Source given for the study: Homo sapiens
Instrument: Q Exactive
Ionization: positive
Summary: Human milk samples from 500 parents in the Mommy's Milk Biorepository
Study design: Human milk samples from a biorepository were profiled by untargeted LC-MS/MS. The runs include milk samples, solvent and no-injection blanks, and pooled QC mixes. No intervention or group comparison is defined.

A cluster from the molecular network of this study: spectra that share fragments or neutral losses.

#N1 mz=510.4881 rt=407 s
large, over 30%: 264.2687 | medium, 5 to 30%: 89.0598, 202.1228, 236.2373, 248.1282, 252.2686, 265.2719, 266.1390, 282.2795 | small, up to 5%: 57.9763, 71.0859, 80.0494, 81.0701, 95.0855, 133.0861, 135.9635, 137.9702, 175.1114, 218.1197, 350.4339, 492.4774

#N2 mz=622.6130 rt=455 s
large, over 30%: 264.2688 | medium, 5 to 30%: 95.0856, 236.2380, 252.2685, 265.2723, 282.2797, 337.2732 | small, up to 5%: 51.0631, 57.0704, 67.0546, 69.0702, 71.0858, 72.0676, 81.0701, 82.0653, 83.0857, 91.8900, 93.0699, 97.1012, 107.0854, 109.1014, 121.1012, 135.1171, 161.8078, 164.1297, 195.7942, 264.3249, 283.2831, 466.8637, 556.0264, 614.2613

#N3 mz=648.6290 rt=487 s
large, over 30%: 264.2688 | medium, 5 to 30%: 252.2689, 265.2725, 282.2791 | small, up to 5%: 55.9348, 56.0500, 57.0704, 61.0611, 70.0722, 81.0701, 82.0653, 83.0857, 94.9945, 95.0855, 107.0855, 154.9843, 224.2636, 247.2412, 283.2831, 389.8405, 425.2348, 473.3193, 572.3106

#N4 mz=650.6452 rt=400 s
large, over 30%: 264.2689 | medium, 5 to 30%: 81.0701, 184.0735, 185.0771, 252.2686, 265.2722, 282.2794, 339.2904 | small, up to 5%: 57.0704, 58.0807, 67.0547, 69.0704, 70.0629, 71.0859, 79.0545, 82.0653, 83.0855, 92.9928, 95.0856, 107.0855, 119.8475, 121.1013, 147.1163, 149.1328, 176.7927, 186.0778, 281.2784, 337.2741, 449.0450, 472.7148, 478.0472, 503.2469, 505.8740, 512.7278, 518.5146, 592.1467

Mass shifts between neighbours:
N3 - N2: 26.0161 (+C2H2)
N4 - N2: 28.0322 (+C2H4)
N3 - N1: 138.1410 (+C10H18)

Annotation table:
N2: Fragment formulas: 282.2797 C18H36NO+, 264.2688 C18H34N+, 252.2685 C17H34N+, 236.2380 C16H30N+. Lipid: Cer 18:1;O2/22:0 (C40H79NO3, [M+H]+). Double-bond positions are not determined.
N3: Assigned ions: 282.2791 C18H36NO+, 264.2688 C18H34N+, 252.2689 C17H34N+. Head-group and chain ions give ceramide: Cer 18:1;O2/24:1, C42H81NO3, [M+H]+. Double-bond positions are not determined.
N4: Cer 18:1;O2/24:0, C42H83NO3, [M+H]+; ceramide by its class-specific fragments.
N1: Main product ions: 264.2687 C18H34N+, 252.2686 C17H34N+, 236.2373 C16H30N+. Level 3: Cer 18:1;O2/14:0 | C32H63NO3 | [M+H]+.
